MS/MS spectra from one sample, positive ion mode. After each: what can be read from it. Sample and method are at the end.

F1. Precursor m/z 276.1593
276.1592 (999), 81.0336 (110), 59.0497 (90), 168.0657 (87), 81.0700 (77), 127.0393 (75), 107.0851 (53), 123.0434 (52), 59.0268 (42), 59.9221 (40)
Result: Composition C16H22NO3+; not identified further. (p = 0.91). Eluted at 6.1 min.
Peak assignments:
- 59.0497 C3H7O+
- 81.0336 C5H5O+
- 81.0700 C6H9+
- 107.0851 C8H11+
- 123.0434 C7H7O2+
- 127.0393 C6H7O3+
- 168.0657 C8H10NO3+
- 276.1592 C16H22NO3+ (precursor)

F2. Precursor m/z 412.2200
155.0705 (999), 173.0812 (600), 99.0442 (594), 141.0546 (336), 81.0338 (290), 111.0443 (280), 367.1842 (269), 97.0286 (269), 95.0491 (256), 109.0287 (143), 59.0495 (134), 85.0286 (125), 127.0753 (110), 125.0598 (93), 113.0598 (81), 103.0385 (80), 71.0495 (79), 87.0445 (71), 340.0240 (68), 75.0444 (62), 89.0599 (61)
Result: Composition C17H34NO10+; not identified further. (p = 0.94). Eluted at 6.1 min.
Peak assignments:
- 59.0495 C3H7O+
- 71.0495 C4H7O+
- 75.0444 C3H7O2+
- 81.0338 C5H5O+
- 85.0286 C4H5O2+
- 87.0445 C4H7O2+
- 89.0599 C4H9O2+
- 95.0491 C6H7O+
- 97.0286 C5H5O2+
- 99.0442 C5H7O2+
- 103.0385 C4H7O3+
- 109.0287 C6H5O2+
- 111.0443 C6H7O2+
- 113.0598 C6H9O2+
- 125.0598 C7H9O2+
- 127.0753 C7H11O2+
- 141.0546 C7H9O3+
- 155.0705 C8H11O3+
- 173.0812 C8H13O4+

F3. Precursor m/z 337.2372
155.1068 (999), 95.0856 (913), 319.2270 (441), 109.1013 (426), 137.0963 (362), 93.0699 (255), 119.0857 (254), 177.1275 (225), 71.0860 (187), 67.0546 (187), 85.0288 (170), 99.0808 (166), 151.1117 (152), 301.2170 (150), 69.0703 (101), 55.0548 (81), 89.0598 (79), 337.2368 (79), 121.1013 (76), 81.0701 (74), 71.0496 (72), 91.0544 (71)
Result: Likely formula C20H32O4 ([M+H]+, ion C20H33O4+). (p = 0.80). Eluted at 6.2 min.
Peak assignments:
- 55.0548 C4H7+
- 67.0546 C5H7+
- 69.0703 C5H9+
- 71.0496 C4H7O+
- 71.0860 C5H11+
- 81.0701 C6H9+
- 85.0288 C4H5O2+
- 91.0544 C7H7+
- 93.0699 C7H9+
- 95.0856 C7H11+
- 99.0808 C6H11O+
- 109.1013 C8H13+
- 119.0857 C9H11+
- 121.1013 C9H13+
- 137.0963 C9H13O+
- 151.1117 C10H15O+
- 155.1068 C9H15O2+
- 177.1275 C12H17O+
- 301.2170 C20H29O2+ (loss of 2 H2O)
- 319.2270 C20H31O3+ (loss of H2O)
- 337.2368 C20H33O4+ (precursor)

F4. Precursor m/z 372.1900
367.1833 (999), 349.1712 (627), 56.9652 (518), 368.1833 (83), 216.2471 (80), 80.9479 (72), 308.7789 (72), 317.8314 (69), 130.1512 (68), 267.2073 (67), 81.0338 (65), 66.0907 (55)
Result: Unassigned. Eluted at 6.3 min.

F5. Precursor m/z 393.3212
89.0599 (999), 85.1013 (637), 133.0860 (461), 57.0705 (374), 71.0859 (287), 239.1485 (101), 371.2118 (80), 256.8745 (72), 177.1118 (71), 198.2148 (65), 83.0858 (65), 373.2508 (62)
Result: Composition C21H45O6+; not identified further. Likely class: Organooxygen compounds. (p = 1.00). Eluted at 6.3 min.
Peak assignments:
- 57.0705 C4H9+
- 71.0859 C5H11+
- 83.0858 C6H11+
- 85.1013 C6H13+
- 239.1485 C10H23O6+

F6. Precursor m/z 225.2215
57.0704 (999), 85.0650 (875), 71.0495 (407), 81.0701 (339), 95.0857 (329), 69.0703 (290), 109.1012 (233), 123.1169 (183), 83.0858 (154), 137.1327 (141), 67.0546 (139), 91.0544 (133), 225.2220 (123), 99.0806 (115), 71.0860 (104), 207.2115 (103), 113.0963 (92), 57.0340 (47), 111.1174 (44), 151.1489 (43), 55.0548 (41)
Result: Composition C15H29O+; not identified further. (p = 1.00). Eluted at 6.4 min.
Peak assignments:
- 55.0548 C4H7+
- 57.0340 C3H5O+
- 57.0704 C4H9+
- 67.0546 C5H7+
- 69.0703 C5H9+
- 71.0495 C4H7O+
- 71.0860 C5H11+
- 81.0701 C6H9+
- 83.0858 C6H11+
- 85.0650 C5H9O+
- 95.0857 C7H11+
- 99.0806 C6H11O+
- 109.1012 C8H13+
- 111.1174 C8H15+
- 113.0963 C7H13O+
- 123.1169 C9H15+
- 137.1327 C10H17+ (loss of C5H12O)
- 151.1489 C11H19+ (loss of C4H10O)
- 207.2115 C15H27+ (loss of H2O)
- 225.2220 C15H29O+ (precursor)

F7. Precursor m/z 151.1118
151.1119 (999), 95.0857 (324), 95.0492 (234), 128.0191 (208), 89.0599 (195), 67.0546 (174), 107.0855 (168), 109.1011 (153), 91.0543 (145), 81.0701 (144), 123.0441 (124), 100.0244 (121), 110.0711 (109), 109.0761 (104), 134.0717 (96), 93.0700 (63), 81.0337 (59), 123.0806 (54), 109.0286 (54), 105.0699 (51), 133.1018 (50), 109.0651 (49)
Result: Composition C10H15O+; not identified further. (p = 1.00). Eluted at 6.5 min.
Peak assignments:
- 67.0546 C5H7+ (loss of C5H8O)
- 81.0337 C5H5O+ (loss of C5H10)
- 81.0701 C6H9+ (loss of C4H6O)
- 91.0543 C7H7+ (loss of C3H8O)
- 93.0700 C7H9+ (loss of C3H6O)
- 95.0492 C6H7O+ (loss of C4H8)
- 95.0857 C7H11+ (loss of C3H4O)
- 105.0699 C8H9+ (loss of C2H6O)
- 107.0855 C8H11+ (loss of C2H4O)
- 109.0651 C7H9O+ (loss of C3H6)
- 109.1011 C8H13+ (loss of C2H2O)
- 123.0806 C8H11O+ (loss of C2H4)
- 133.1018 C10H13+ (loss of H2O)
- 151.1119 C10H15O+ (precursor)

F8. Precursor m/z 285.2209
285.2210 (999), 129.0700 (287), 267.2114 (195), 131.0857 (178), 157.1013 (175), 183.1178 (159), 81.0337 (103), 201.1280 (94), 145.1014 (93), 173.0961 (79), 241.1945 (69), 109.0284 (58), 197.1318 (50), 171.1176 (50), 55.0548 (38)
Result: Composition C20H29O+; not identified further. (p = 0.99). Eluted at 6.6 min.
Peak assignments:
- 55.0548 C4H7+
- 81.0337 C5H5O+
- 129.0700 C10H9+
- 131.0857 C10H11+
- 145.1014 C11H13+
- 157.1013 C12H13+
- 171.1176 C13H15+
- 173.0961 C12H13O+
- 183.1178 C14H15+
- 197.1318 C15H17+ (loss of C5H12O)
- 201.1280 C14H17O+ (loss of C6H12)
- 241.1945 C18H25+ (loss of C2H4O)
- 267.2114 C20H27+ (loss of H2O)
- 285.2210 C20H29O+ (precursor)

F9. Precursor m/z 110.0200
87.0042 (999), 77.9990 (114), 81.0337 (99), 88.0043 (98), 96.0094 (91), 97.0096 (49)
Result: Not annotated. Eluted at 7.0 min.

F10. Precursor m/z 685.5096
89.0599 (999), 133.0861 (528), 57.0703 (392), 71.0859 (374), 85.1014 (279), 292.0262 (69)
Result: Composition C35H73O12+; not identified further. Likely class: Organooxygen compounds. (p = 0.99). Eluted at 7.1 min.
Peak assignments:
- 57.0703 C4H9+
- 71.0859 C5H11+
- 85.1014 C6H13+
- 89.0599 C4H9O2+
- 133.0861 C6H13O3+

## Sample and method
Source: Homo sapiens
MS platform: Q Exactive
Study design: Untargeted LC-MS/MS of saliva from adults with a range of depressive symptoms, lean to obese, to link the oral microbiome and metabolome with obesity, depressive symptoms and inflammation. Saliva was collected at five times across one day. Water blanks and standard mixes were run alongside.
Extract: 80% methanol
Time: waking
Material: saliva
Study: SEED - Saliva Dataset
Repository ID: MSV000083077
